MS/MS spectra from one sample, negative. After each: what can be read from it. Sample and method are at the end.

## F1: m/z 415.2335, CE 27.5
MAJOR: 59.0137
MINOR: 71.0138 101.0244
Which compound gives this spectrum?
C21H35O8-; most likely C21H36O8 as [M-H]-. No structure assigned.
Fragment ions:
59.0137: C2H3O2-
71.0138: C3H3O2-
101.0244: C4H5O3-

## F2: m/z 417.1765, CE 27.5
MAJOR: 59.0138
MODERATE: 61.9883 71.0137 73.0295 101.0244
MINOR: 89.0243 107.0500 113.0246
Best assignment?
C19H29O10-; most likely C19H30O10 as [M-H]-. No structure assigned.
Fragment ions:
59.0138: C2H3O2-
71.0137: C3H3O2-
73.0295: C3H5O2-
89.0243: C3H5O3-
101.0244: C4H5O3-
107.0500: C7H7O-
113.0246: C5H5O3-

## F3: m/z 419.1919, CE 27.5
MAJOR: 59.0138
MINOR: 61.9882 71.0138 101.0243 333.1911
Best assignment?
Composition C19H31O10-; not identified further.
Fragment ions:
59.0138: C2H3O2-
71.0138: C3H3O2-
101.0243: C4H5O3-

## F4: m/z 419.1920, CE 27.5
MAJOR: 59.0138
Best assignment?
Composition C19H31O10-; not identified further.
Fragment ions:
59.0138: C2H3O2-

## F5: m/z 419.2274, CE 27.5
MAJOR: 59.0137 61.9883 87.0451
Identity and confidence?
Composition C20H35O9-; not identified further.
Fragment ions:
59.0137: C2H3O2-
87.0451: C4H7O2-

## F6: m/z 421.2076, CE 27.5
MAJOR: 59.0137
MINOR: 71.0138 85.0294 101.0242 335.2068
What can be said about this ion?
Composition C19H33O10-; not identified further.
Fragment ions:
59.0137: C2H3O2-
71.0138: C3H3O2-
85.0294: C4H5O2-
101.0242: C4H5O3-

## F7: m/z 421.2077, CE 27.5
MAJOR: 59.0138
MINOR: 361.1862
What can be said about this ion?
Composition C19H33O10-; not identified further.
Fragment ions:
59.0138: C2H3O2-

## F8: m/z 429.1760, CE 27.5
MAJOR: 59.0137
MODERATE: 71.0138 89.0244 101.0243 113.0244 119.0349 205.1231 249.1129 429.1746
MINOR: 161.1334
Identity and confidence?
C20H29O10-; most likely C20H30O10 as [M-H]-. No structure assigned.
Candidates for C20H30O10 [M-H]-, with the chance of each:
CC(C=CC(=O)O)=CC=CCC(OC1OC(CO)C(O)C(O)C1O)C(C)CC(=O)O: 0.40
something else: 0.60
Fragment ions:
59.0137: C2H3O2-
71.0138: C3H3O2-
89.0244: C3H5O3-
101.0243: C4H5O3-
113.0244: C5H5O3-
119.0349: C4H7O4-
161.1334: C12H17-
205.1231: C13H17O2-
249.1129: C14H17O4- (C6H12O6 lost)
429.1746: precursor

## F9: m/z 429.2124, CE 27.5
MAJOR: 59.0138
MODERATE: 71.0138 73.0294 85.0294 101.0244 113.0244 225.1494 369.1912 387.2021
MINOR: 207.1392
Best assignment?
Composition C21H33O9-; not identified further.
Fragment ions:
59.0138: C2H3O2-
71.0138: C3H3O2-
73.0294: C3H5O2-
85.0294: C4H5O2-
101.0244: C4H5O3-
113.0244: C5H5O3-
207.1392: C13H19O2-
225.1494: C13H21O3-
387.2021: C19H31O8- (C2H2O lost)

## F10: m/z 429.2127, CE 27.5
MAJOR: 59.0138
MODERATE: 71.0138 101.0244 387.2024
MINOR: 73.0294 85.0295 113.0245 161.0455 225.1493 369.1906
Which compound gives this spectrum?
C21H33O9-; most likely C21H34O9 as [M-H]-. No structure assigned.
Fragment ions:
59.0138: C2H3O2-
71.0138: C3H3O2-
73.0294: C3H5O2-
85.0295: C4H5O2-
101.0244: C4H5O3-
113.0245: C5H5O3-
161.0455: C6H9O5-
225.1493: C13H21O3-
387.2024: C19H31O8- (C2H2O lost)

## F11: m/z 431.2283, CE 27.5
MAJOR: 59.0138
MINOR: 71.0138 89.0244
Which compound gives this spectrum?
Composition C21H35O9-; not identified further.
Fragment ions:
59.0138: C2H3O2-
71.0138: C3H3O2-
89.0244: C3H5O3-

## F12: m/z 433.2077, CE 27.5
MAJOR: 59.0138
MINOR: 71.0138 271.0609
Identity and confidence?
Composition C20H33O10-; not identified further.
Fragment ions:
59.0138: C2H3O2-
71.0138: C3H3O2-

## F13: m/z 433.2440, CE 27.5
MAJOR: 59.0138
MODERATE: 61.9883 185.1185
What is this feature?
Composition C21H37O9-; not identified further.
Fragment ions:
59.0138: C2H3O2-
185.1185: C10H17O3-

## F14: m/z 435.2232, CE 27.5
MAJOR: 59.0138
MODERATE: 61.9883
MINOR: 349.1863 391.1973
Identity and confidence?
Unassigned.

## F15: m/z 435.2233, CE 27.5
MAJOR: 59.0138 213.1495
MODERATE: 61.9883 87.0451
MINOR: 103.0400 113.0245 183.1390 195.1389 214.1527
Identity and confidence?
Composition C20H35O10-; not identified further.
Fragment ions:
59.0138: C2H3O2-
87.0451: C4H7O2-
103.0400: C4H7O3-
113.0245: C5H5O3-
183.1390: C11H19O2-
195.1389: C12H19O2-
213.1495: C12H21O3-

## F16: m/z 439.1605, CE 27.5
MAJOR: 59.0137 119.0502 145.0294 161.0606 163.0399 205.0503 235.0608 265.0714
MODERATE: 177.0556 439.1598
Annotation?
Composition C21H27O10-; not identified further.
Fragment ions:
59.0137: C2H3O2-
119.0502: C8H7O-
145.0294: C9H5O2-
161.0606: C10H9O2-
163.0399: C9H7O3-
177.0556: C10H9O3-
205.0503: C11H9O4-
235.0608: C12H11O5-
265.0714: C13H13O6- (C8H14O4 lost)
439.1598: precursor

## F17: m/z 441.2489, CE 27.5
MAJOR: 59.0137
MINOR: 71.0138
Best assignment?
C23H37O8-; most likely C23H38O8 as [M-H]-. No structure assigned.
Fragment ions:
59.0137: C2H3O2-
71.0138: C3H3O2-

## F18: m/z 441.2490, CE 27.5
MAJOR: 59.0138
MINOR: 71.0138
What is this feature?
C23H37O8-; most likely C23H38O8 as [M-H]-. No structure assigned.
Fragment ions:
59.0138: C2H3O2-
71.0138: C3H3O2-

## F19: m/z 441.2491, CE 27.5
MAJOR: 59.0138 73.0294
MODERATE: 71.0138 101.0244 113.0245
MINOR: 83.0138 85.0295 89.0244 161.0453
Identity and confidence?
C23H37O8-; most likely C23H38O8 as [M-H]-. No structure assigned.
Fragment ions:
59.0138: C2H3O2-
71.0138: C3H3O2-
73.0294: C3H5O2-
83.0138: C4H3O2-
85.0295: C4H5O2-
89.0244: C3H5O3-
101.0244: C4H5O3-
113.0245: C5H5O3-
161.0453: C6H9O5-

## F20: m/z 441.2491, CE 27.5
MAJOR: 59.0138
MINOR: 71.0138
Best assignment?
C23H37O8-; most likely C23H38O8 as [M-H]-. No structure assigned.
Fragment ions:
59.0138: C2H3O2-
71.0138: C3H3O2-

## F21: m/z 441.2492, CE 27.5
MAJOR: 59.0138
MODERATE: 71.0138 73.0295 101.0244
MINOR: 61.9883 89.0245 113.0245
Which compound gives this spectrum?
Composition C23H37O8-; not identified further.
Fragment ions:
59.0138: C2H3O2-
71.0138: C3H3O2-
73.0295: C3H5O2-
89.0245: C3H5O3-
101.0244: C4H5O3-
113.0245: C5H5O3-

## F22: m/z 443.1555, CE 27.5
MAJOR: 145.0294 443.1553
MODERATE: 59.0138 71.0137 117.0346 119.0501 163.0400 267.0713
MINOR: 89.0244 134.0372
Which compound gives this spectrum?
C20H27O11-; most likely C20H28O11 as [M-H]-. No structure assigned.
Fragment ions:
59.0138: C2H3O2-
71.0137: C3H3O2-
89.0244: C3H5O3-
117.0346: C8H5O-
119.0501: C8H7O-
145.0294: C9H5O2-
163.0400: C9H7O3-
443.1553: precursor

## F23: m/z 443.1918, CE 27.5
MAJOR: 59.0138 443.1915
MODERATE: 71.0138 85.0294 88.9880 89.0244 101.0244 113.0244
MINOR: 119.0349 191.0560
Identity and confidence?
C21H31O10-; most likely C21H32O10 as [M-H]-. No structure assigned. Likely class: Prenol lipids.
Candidates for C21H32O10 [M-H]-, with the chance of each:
dihydrophaseic acid 4-O-glucoside, CC(C=CC1(O)C2(C)COC1(C)CC(OC1OC(CO)C(O)C(O)C1O)C2)=CC(=O)O: 0.16
something else: 0.84
Fragment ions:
59.0138: C2H3O2-
71.0138: C3H3O2-
85.0294: C4H5O2-
88.9880: C2HO4-
89.0244: C3H5O3-
101.0244: C4H5O3-
113.0244: C5H5O3-
119.0349: C4H7O4-
191.0560: C7H11O6-
443.1915: precursor

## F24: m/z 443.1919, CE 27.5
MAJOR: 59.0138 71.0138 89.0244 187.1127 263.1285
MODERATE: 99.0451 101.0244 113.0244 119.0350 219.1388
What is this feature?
C21H31O10-; most likely C21H32O10 as [M-H]-. No structure assigned.
Fragment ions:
59.0138: C2H3O2-
71.0138: C3H3O2-
89.0244: C3H5O3-
99.0451: C5H7O2-
101.0244: C4H5O3-
113.0244: C5H5O3-
119.0350: C4H7O4-
187.1127: C13H15O-
219.1388: C14H19O2-

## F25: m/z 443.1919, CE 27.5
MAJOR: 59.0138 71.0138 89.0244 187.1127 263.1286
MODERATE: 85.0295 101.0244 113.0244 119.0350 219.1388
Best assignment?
C21H31O10-; most likely C21H32O10 as [M-H]-. No structure assigned.
Fragment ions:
59.0138: C2H3O2-
71.0138: C3H3O2-
85.0295: C4H5O2-
89.0244: C3H5O3-
101.0244: C4H5O3-
113.0244: C5H5O3-
119.0350: C4H7O4-
187.1127: C13H15O-
219.1388: C14H19O2-
263.1286: C15H19O4- (C6H12O6 lost)

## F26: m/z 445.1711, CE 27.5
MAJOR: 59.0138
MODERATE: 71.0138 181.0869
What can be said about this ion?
Composition C20H29O11-; not identified further.
Fragment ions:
59.0138: C2H3O2-
71.0138: C3H3O2-
181.0869: C10H13O3-

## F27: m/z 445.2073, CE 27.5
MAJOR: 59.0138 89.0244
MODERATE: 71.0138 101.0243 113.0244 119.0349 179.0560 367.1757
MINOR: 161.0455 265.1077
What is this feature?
C21H33O10-; most likely C21H34O10 as [M-H]-. No structure assigned.
Candidates, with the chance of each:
CC(C=CC1(O)C(C)(C)CC(OC2OC(CO)C(O)C(O)C2O)CC1(C)O)=CC(=O)O as [M-H]-: 0.05
CC(=O)C=CC=C1C(C)(C)CC(OC2OC(CO)C(O)C(O)C2O)CC1(C)O as [M+HCOO]-: 0.04
CC(=CCC(COC1OC(CO)C(O)C(O)C1O)C(C)C(=O)O)CC1CC(C)C(=O)O1 as [M-H]-: 0.03
something else: 0.88
Fragment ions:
59.0138: C2H3O2-
71.0138: C3H3O2-
89.0244: C3H5O3-
101.0243: C4H5O3-
113.0244: C5H5O3-
119.0349: C4H7O4-
161.0455: C6H9O5-
179.0560: C6H11O6-

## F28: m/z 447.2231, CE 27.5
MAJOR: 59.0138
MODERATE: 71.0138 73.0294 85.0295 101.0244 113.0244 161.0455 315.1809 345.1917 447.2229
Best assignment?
Composition C21H35O10-; not identified further. Likely class: Prenol lipids.
Fragment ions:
59.0138: C2H3O2-
71.0138: C3H3O2-
73.0294: C3H5O2-
85.0295: C4H5O2-
101.0244: C4H5O3-
113.0244: C5H5O3-
161.0455: C6H9O5-
345.1917: C17H29O7- (C4H6O3 lost)
447.2229: precursor

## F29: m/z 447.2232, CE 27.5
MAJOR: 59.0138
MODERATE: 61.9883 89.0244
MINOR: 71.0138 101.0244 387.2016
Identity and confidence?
Composition C21H35O10-; not identified further.
Fragment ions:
59.0138: C2H3O2-
71.0138: C3H3O2-
89.0244: C3H5O3-
101.0244: C4H5O3-

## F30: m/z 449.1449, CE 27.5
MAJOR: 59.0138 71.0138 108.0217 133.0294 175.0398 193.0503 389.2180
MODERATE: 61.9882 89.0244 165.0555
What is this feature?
Composition C22H25O10-; not identified further.
Fragment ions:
59.0138: C2H3O2-
71.0138: C3H3O2-
89.0244: C3H5O3-
108.0217: C6H4O2-•
133.0294: C8H5O2-
165.0555: C9H9O3-
175.0398: C10H7O3-
193.0503: C10H9O4-

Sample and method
Source given for the study: Forsythia viridissima
Mass spectrometer: Q Exactive
Study: Reference metabolome of Forsythia viridissima, several tissues, redundant spectra removed
